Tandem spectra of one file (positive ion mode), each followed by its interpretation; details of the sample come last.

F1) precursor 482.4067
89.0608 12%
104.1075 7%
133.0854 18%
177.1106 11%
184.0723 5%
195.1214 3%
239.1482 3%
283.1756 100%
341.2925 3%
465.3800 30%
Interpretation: Likely formula C25H52O7 ([M+NH4]+, ion C25H56NO7+). Class: Organooxygen compounds. Retention time: 1.9 min.
Annotated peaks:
  465.3800 = C25H53O7+ (NH3 lost)
  283.1756 = C12H27O7+
Chance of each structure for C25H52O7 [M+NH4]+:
  CCCCCCCCCCCCCOCCOCCOCCOCCOCCOCCO 22%
  CCCCCCCCCCCC(C)OCCOCCOCCOCCOCCOCCO (in silico) 10%
  none of these 68%

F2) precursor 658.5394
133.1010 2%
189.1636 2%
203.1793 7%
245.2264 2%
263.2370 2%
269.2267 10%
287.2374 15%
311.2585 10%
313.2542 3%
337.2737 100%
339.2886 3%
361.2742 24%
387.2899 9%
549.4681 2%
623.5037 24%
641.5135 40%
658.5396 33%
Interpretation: DG 38:6, C41H68O5, [M+NH4]+; diacylglycerol by its class-specific fragments. Only the total of carbons and double bonds is known. Retention time: 7.2 min.
Annotated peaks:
  658.5396 = precursor
  641.5135 = C41H69O5+ (NH3 lost)
  623.5037 = C41H67O4+ (H2O + NH3 lost)
  387.2899 = C25H39O3+
  361.2742 = C23H37O3+
  337.2737 = C21H37O3+
  311.2585 = C19H35O3+
  287.2374 = C20H31O+
  269.2267 = C20H29+
  203.1793 = C15H23+

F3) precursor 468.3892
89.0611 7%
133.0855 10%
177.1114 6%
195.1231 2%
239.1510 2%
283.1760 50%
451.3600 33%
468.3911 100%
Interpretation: Likely formula C24H50O7 ([M+NH4]+, ion C24H54NO7+). Class: Organooxygen compounds. Retention time: 1.8 min.
Annotated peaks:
  468.3911 = precursor
  283.1760 = C12H27O7+
Chance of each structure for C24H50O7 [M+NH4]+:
  Hexaethylene glycol monododecyl ether, CCCCCCCCCCCCOCCOCCOCCOCCOCCOCCO 45%
  CCCCCCCCCCC(C)OCCOCCOCCOCCOCCOCCO (in silico) 4%
  CCCCCCCC(CCCC)OCCOCCOCCOCCOCCOCCO 3%
  none of these 48%

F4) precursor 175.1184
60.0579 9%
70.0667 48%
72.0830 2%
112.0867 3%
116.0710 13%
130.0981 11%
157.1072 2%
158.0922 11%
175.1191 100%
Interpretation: C6H14N4O2, seen as [M+H]+. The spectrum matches Arginine, N=C(N)NCCCC(N)C(=O)O (MSI level 2). (Organic acids and derivatives > Carboxylic acids and derivatives). Retention time: 1.9 min.
Annotated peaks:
  175.1191 = precursor
  158.0922 = C6H12N3O2+ (NH3 lost)
  130.0981 = C5H12N3O+ (CH3NO lost)
  116.0710 = C5H10NO2+ (*CCCC(N)C(=O)O)
  112.0867 = C5H10N3+ (CH5NO2 lost)

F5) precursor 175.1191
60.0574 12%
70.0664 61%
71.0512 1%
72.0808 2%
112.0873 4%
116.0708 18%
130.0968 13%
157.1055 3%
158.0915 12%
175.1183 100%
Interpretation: [M+H]+, C6H14N4O2, N=C(N)NCCCC(N)C(=O)O, Arginine [level 2]. Belongs to Organic acids and derivatives / Carboxylic acids and derivatives. Retention time: 2.3 min.
Annotated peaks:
  175.1183 = precursor
  158.0915 = C6H12N3O2+ (NH3 lost)
  130.0968 = C5H12N3O+ (CH3NO lost)
  116.0708 = C5H10NO2+ (*CCCC(N)C(=O)O)
  112.0873 = C5H10N3+ (CH5NO2 lost)
  72.0808 = C4H10N+

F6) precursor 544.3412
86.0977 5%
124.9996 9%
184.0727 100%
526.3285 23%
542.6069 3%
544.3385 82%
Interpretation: Ion formula C28H51NO7P+; adduct and structure open. Class: Glycerophospholipids. Retention time: 1.2 min.
Annotated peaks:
  544.3385 = precursor
  526.3285 = C28H49NO6P+ (H2O lost)
  184.0727 = C5H15NO4P+
  124.9996 = C2H6O4P+

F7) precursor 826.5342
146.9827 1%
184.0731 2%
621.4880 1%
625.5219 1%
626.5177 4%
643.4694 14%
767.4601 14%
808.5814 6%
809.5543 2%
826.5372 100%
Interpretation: Likely formula C46H78NO8P ([M+Na]+, ion C46H78NNaO8P+). Class: Glycerophospholipids. Retention time: 5.5 min.
Annotated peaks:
  826.5372 = precursor
  767.4601 = C43H69NaO8P+ (C3H9N lost)

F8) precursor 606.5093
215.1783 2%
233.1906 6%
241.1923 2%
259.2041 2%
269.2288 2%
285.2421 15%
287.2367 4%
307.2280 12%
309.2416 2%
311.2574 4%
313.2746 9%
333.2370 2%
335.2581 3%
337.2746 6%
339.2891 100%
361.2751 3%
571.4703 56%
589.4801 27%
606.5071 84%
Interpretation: Level 3: DG 16:3_18:1 | C37H64O5 | [M+NH4]+. Retention time: 7.0 min.
Annotated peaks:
  606.5071 = precursor
  589.4801 = C37H65O5+ (NH3 lost)
  571.4703 = C37H63O4+ (H2O + NH3 lost)
  339.2891 = C21H39O3+
  337.2746 = C21H37O3+
  313.2746 = C19H37O3+
  307.2280 = C19H31O3+
  287.2367 = C20H31O+
  285.2421 = C17H33O3+
  233.1906 = C16H25O+

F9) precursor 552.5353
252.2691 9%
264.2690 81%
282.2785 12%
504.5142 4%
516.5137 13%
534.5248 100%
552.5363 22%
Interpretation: [M+H]+ of Cer 18:1;O2/17:0, C35H69NO3 (rule-based lipid annotation). Double-bond positions are not determined. Retention time: 7.2 min.
Annotated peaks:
  552.5363 = precursor
  534.5248 = C35H68NO2+ (H2O lost)
  516.5137 = C35H66NO+ (2 H2O lost)
  282.2785 = C18H36NO+
  264.2690 = C18H34N+
  252.2691 = C17H34N+

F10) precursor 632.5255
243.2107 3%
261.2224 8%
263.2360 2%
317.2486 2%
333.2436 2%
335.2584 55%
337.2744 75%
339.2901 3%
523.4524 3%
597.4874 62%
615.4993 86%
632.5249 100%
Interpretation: Lipid: DG 18:2_18:3 (C39H66O5, [M+NH4]+). Chain lengths come from the fragments; sn-positions and double-bond positions are open. Retention time: 6.9 min.
Annotated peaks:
  632.5249 = precursor
  615.4993 = C39H67O5+ (NH3 lost)
  597.4874 = C39H65O4+ (H2O + NH3 lost)
  337.2744 = C21H37O3+
  335.2584 = C21H35O3+
  261.2224 = C18H29O+

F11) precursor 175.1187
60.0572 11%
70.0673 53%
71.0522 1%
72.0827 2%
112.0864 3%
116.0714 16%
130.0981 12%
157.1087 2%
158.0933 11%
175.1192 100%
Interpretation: Level 2: Arginine | C6H14N4O2 | [M+H]+ | N=C(N)NCCCC(N)C(=O)O. Compound class: Carboxylic acids and derivatives. Retention time: 6.0 min.
Annotated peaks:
  175.1192 = precursor
  158.0933 = C6H12N3O2+ (NH3 lost)
  157.1087 = C6H13N4O+ (H2O lost)
  130.0981 = C5H12N3O+ (CH3NO lost)
  116.0714 = C5H10NO2+ (*CCCC(N)C(=O)O)
  112.0864 = C5H10N3+ (CH5NO2 lost)

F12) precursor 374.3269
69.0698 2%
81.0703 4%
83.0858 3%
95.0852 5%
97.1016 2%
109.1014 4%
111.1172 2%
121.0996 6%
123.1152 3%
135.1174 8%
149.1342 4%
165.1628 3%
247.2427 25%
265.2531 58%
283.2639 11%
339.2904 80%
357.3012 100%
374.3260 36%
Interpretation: [M+NH4]+ of MG 18:1, C21H40O4. Retention time: 2.9 min.
Annotated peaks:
  374.3260 = precursor
  357.3012 = C21H41O4+ (NH3 lost)
  339.2904 = C21H39O3+ (H2O + NH3 lost)
  283.2639 = C18H35O2+ (C3H9NO2 lost)
  265.2531 = C18H33O+
  247.2427 = C18H31+
  135.1174 = C10H15+
  95.0852 = C7H11+
  81.0703 = C6H9+

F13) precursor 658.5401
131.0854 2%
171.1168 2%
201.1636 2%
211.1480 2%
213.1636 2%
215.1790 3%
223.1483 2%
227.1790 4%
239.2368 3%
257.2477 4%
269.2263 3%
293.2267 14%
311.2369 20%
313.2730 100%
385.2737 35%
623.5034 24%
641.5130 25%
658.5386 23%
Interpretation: Head-group and chain ions give diacylglycerol: DG 16:0_22:6, C41H68O5, [M+NH4]+. Double-bond positions are not determined. Retention time: 7.5 min.
Annotated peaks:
  658.5386 = precursor
  641.5130 = C41H69O5+ (NH3 lost)
  623.5034 = C41H67O4+ (H2O + NH3 lost)
  385.2737 = C25H37O3+
  313.2730 = C19H37O3+
  311.2369 = C22H31O+
  293.2267 = C22H29+
  227.1790 = C17H23+

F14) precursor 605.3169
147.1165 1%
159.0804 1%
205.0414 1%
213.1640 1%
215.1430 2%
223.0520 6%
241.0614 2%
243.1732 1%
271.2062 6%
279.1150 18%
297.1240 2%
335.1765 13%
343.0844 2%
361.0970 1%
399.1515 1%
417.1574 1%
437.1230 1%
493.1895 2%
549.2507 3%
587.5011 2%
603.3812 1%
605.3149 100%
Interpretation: C33H50O6P2, [M+H]+: Bis (2,4-di-tert-butylphenyl) pentaerythritol diphosphite or an isomer (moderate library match). CC(C)(C)c1ccc(OP2OCC3(CO2)COP(Oc2ccc(C(C)(C)C)cc2C(C)(C)C)OC3)c(C(C)(C)C)c1. Retention time: 7.4 min.
Annotated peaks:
  605.3149 = precursor
  279.1150 = C15H20O3P+
  271.2062 = C19H27O+
  243.1732 = C17H23O+
  223.0520 = C11H12O3P+
  215.1430 = C15H19O+
  213.1640 = C16H21+
  159.0804 = C11H11O+

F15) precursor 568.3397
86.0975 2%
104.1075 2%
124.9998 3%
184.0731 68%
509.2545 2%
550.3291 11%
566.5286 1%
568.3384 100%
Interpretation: Lipid: LPC 22:6 (C30H50NO7P, [M+H]+). Retention time: 1.3 min.
Annotated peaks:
  568.3384 = precursor
  550.3291 = C30H49NO6P+ (H2O lost)
  184.0731 = C5H15NO4P+
  124.9998 = C2H6O4P+

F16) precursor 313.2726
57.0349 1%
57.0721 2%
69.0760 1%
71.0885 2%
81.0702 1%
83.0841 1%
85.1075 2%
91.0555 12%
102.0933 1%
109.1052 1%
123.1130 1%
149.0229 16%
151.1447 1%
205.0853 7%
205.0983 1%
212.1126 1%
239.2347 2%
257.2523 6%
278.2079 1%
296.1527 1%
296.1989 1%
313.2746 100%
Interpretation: Unknown. Retention time: 7.3 min.

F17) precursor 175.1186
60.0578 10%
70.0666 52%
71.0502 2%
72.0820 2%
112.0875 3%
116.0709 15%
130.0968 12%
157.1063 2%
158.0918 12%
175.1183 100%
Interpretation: C6H14N4O2, seen as [M+H]+. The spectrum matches Arginine, N=C(N)NCCCC(N)C(=O)O (MSI level 2). Class: Organic acids and derivatives / Carboxylic acids and derivatives. Retention time: 5.0 min.
Annotated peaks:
  175.1183 = precursor
  158.0918 = C6H12N3O2+ (NH3 lost)
  130.0968 = C5H12N3O+ (CH3NO lost)
  116.0709 = C5H10NO2+ (*CCCC(N)C(=O)O)
  112.0875 = C5H10N3+ (CH5NO2 lost)

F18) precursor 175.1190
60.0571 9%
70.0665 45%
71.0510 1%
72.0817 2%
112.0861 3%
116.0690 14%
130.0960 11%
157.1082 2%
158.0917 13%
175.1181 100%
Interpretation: [M+H]+ of Arginine (C6H14N4O2); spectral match. N=C(N)NCCCC(N)C(=O)O. (Organic acids and derivatives / Carboxylic acids and derivatives). Retention time: 2.9 min.
Annotated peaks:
  175.1181 = precursor
  158.0917 = C6H12N3O2+ (NH3 lost)
  157.1082 = C6H13N4O+ (H2O lost)
  112.0861 = C5H10N3+ (CH5NO2 lost)
  72.0817 = C4H10N+

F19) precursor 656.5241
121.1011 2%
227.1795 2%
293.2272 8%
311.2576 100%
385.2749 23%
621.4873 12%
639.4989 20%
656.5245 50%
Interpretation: Head-group and chain ions give diacylglycerol: DG 16:1_22:6, C41H66O5, [M+NH4]+. Retention time: 6.9 min.
Annotated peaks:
  656.5245 = precursor
  639.4989 = C41H67O5+ (NH3 lost)
  621.4873 = C41H65O4+ (H2O + NH3 lost)
  385.2749 = C25H37O3+
  311.2576 = C19H35O3+
  293.2272 = C22H29+

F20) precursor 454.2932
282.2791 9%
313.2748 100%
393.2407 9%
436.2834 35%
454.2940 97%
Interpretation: LPE 16:0, C21H44NO7P, [M+H]+; lysophosphatidylethanolamine by its class-specific fragments. Retention time: 1.8 min.
Annotated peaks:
  454.2940 = precursor
  436.2834 = C21H43NO6P+ (H2O lost)
  393.2407 = C19H38O6P+ (C2H7NO lost)
  313.2748 = C19H37O3+
  282.2791 = C18H36NO+

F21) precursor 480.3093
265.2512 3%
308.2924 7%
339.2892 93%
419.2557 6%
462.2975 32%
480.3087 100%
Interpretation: lysophosphatidylethanolamine; LPE 18:1; C23H46NO7P; [M+H]+. Retention time: 1.8 min.
Annotated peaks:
  480.3087 = precursor
  462.2975 = C23H45NO6P+ (H2O lost)
  419.2557 = C21H40O6P+ (C2H7NO lost)
  339.2892 = C21H39O3+

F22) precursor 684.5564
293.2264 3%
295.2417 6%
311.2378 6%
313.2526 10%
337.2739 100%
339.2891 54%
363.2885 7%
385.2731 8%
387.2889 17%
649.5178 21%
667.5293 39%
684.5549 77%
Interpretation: Fragments are those of a diacylglycerol. Mass fits DG 40:7, C43H70O5, as [M+NH4]+. Sum composition; the individual chains are not resolved. Retention time: 7.4 min.
Annotated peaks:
  684.5549 = precursor
  667.5293 = C43H71O5+ (NH3 lost)
  649.5178 = C43H69O4+ (H2O + NH3 lost)
  387.2889 = C25H39O3+
  385.2731 = C25H37O3+
  363.2885 = C23H39O3+
  339.2891 = C21H39O3+
  337.2739 = C21H37O3+
  313.2526 = C22H33O+
  311.2378 = C22H31O+
  295.2417 = C22H31+

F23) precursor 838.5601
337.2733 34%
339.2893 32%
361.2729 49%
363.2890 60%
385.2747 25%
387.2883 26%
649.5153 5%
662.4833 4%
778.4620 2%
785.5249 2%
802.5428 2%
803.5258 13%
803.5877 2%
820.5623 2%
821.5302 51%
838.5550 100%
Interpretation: Likely formula C46H77O10P ([M+NH4]+, ion C46H81NO10P+). Class: Glycerophospholipids. Retention time: 4.9 min.
Annotated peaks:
  838.5550 = precursor
  821.5302 = C46H78O10P+ (NH3 lost)
  803.5258 = C46H76O9P+ (H2O + NH3 lost)
  387.2883 = C25H39O3+
  385.2747 = C25H37O3+
  363.2890 = C23H39O3+
  361.2729 = C23H37O3+
  339.2893 = C21H39O3+
  337.2733 = C21H37O3+

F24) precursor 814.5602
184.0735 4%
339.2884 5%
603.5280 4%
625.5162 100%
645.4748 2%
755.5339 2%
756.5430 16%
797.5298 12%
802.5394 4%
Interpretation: Lipid: PG 38:5 (C44H77O10P, [M+NH4]+). Retention time: 5.5 min.
Annotated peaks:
  797.5298 = C44H78O10P+ (NH3 lost)
  339.2884 = C21H39O3+

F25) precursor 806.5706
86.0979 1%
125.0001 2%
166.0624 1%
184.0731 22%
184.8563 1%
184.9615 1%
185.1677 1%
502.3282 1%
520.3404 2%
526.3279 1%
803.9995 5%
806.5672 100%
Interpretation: Lipid: PC 38:6 (C46H80NO8P, [M+H]+). Retention time: 5.9 min.
Annotated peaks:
  806.5672 = precursor
  520.3404 = C26H51NO7P+
  184.0731 = C5H15NO4P+
  125.0001 = C2H6O4P+

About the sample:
Sample origin: Mus musculus
Study design: Untargeted lipidomics compares hepatic lipid profiles of wild type and knockout mice fed a high fat diet for 10 weeks. Each sample pooled liver tissue from three mice of the same group.
Run details: material: liver; method: QTOF positive mode; medium: high fat diet for 10 weeks; genotype: wild type
Title: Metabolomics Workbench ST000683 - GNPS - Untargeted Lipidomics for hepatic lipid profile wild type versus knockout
